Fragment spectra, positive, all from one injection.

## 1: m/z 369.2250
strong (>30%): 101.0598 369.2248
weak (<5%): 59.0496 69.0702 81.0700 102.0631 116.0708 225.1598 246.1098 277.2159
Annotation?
Ion C18H34NaO6+, likely [M+Na]+ of C18H34O6; structure open. This ion alone may not settle the call. Retention time: 3.8 min.
Peak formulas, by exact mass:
- 369.2248 = C18H34NaO6+ precursor
- 277.2159 = C18H29O2+
- 101.0598 = C5H9O2+
- 81.0700 = C6H9+
- 59.0496 = C3H7O+

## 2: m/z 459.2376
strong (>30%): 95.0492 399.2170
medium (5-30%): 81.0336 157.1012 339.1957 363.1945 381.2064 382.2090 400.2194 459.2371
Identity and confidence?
The ion is C26H35O7+. Retention time: 3.8 min.
Peak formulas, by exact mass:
- 459.2371 = C26H35O7+ precursor
- 399.2170 = C24H31O5+
- 381.2064 = C24H29O4+
- 339.1957 = C22H27O3+
- 157.1012 = C12H13+
- 95.0492 = C6H7O+
- 81.0336 = C5H5O+

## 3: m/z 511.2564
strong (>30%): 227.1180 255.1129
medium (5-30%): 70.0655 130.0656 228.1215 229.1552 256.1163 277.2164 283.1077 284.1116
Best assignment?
Ion C27H35N4O6+, likely [M+H]+ of C27H34N4O6; structure open. Retention time: 3.6 min.
Peak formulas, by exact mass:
- 283.1077 = C16H15N2O3+
- 277.2164 = C18H29O2+
- 255.1129 = C15H15N2O2+
- 229.1552 = C11H21N2O3+
- 227.1180 = C14H15N2O+
- 130.0656 = C9H8N+
- 70.0655 = C4H8N+

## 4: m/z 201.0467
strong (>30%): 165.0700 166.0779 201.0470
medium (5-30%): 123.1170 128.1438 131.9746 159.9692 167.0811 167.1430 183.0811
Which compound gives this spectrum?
The ion is C13H10Cl+. Retention time: 3.8 min.
Peak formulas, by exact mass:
- 201.0470 = C13H10Cl+ precursor
- 166.0779 = C13H10+•
- 165.0700 = C13H9+
Candidates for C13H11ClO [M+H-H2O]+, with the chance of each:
- 4-Chlorobenzhydrol, OC(c1ccccc1)c1ccc(Cl)cc1 (0.30)
- (2-chlorophenyl)(phenyl)methanol, OC(c1ccccc1)c1ccccc1Cl (0.16)
- (3-chlorophenyl)-phenylmethanol, OC(c1ccccc1)c1cccc(Cl)c1 (0.04)
- other (0.50)

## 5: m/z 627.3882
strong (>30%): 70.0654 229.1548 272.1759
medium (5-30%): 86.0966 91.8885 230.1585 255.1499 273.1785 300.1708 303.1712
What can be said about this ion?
Ion C33H51N6O6+, likely [M+H]+ of C33H50N6O6; structure open. Likely class: Polypeptides. Retention time: 3.5 min.
Peak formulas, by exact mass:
- 303.1712 = C17H23N2O3+
- 300.1708 = C17H22N3O2+
- 272.1759 = C16H22N3O+
- 255.1499 = C16H19N2O+
- 229.1548 = C11H21N2O3+
- 86.0966 = C5H12N+
- 70.0654 = C4H8N+

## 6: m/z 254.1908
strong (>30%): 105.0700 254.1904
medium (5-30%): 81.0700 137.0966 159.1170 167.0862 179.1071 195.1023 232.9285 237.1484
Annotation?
The ion is C18H24N+. Retention time: 3.7 min.
Peak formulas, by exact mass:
- 254.1904 = C18H24N+ precursor
- 167.0862 = C13H11+
- 159.1170 = C12H15+
- 105.0700 = C8H9+
- 81.0700 = C6H9+

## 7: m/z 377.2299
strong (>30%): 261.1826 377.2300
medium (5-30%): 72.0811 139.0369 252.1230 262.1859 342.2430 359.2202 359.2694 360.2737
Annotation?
Ion C20H34NaO5+, likely [M+Na]+ of C20H34O5; structure open. Likely class: Fatty Acyls. Retention time: 3.7 min.
Peak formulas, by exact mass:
- 377.2300 = C20H34NaO5+ precursor
- 359.2202 = C20H32NaO4+
- 261.1826 = C15H26NaO2+
- 139.0369 = C5H8NaO3+

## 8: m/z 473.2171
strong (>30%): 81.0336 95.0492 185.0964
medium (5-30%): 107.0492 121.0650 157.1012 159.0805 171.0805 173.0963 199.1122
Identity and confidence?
The ion is C26H33O8+. Retention time: 3.7 min.
Peak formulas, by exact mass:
- 199.1122 = C14H15O+
- 185.0964 = C13H13O+
- 173.0963 = C12H13O+
- 171.0805 = C12H11O+
- 159.0805 = C11H11O+
- 157.1012 = C12H13+
- 121.0650 = C8H9O+
- 107.0492 = C7H7O+
- 95.0492 = C6H7O+
- 81.0336 = C5H5O+

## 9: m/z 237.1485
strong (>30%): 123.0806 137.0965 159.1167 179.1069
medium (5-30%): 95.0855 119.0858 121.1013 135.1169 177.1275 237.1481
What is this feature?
Level 4: C14H21O3+. Retention time: 3.7 min.
Peak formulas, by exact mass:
- 237.1481 = C14H21O3+ precursor
- 179.1069 = C11H15O2+
- 177.1275 = C12H17O+
- 159.1167 = C12H15+
- 137.0965 = C9H13O+
- 135.1169 = C10H15+
- 123.0806 = C8H11O+
- 121.1013 = C9H13+
- 119.0858 = C9H11+
- 95.0855 = C7H11+

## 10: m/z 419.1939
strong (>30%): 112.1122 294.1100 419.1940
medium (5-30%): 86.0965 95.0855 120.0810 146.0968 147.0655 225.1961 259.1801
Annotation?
The ion is C23H28N2NaO4+. This ion alone may not settle the call. Retention time: 3.7 min.
Peak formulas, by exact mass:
- 419.1940 = C23H28N2NaO4+ precursor
- 294.1100 = C16H17NNaO3+
- 259.1801 = C16H23N2O+
- 147.0655 = C6H11O4+
- 146.0968 = C10H12N+
- 120.0810 = C8H10N+
- 112.1122 = C7H14N+
- 95.0855 = C7H11+
- 86.0965 = C5H12N+

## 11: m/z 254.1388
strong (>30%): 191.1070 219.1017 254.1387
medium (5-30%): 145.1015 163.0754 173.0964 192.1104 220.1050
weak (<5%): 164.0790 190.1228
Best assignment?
Best structure, with high confidence: Ibuprofen carboxy acid, CC(Cc1ccc(C(C)C(=O)O)cc1)C(=O)O (C13H16O4, [M+NH4]+). Likely class: Phenylpropanoic acids. Retention time: 3.5 min.
Peak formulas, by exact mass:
- 254.1387 = C13H20NO4+ precursor
- 219.1017 = C13H15O3+
- 191.1070 = C12H15O2+
- 173.0964 = C12H13O+
- 163.0754 = C10H11O2+
- 145.1015 = C11H13+
Candidates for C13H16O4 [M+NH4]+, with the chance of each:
- Ibuprofen carboxy acid, CC(Cc1ccc(C(C)C(=O)O)cc1)C(=O)O (0.92)
- other (0.08)

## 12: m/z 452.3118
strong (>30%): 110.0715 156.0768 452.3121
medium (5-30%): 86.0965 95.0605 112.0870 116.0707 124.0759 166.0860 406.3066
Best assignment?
Tentative composition C24H42N3O5+. Retention time: 3.6 min.
Peak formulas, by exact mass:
- 452.3121 = C24H42N3O5+ precursor
- 406.3066 = C23H40N3O3+
- 166.0860 = C9H12NO2+
- 156.0768 = C6H10N3O2+
- 124.0759 = C7H10NO+
- 116.0707 = C5H10NO2+
- 112.0870 = C5H10N3+
- 110.0715 = C5H8N3+
- 95.0605 = C5H7N2+
- 86.0965 = C5H12N+
Candidates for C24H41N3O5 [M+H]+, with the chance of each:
- O=C(O)CCCCCCCCCCCCCCCCC(=O)NC(Cc1cnc[nH]1)C(=O)O (in silico) (0.21)
- other (0.79)

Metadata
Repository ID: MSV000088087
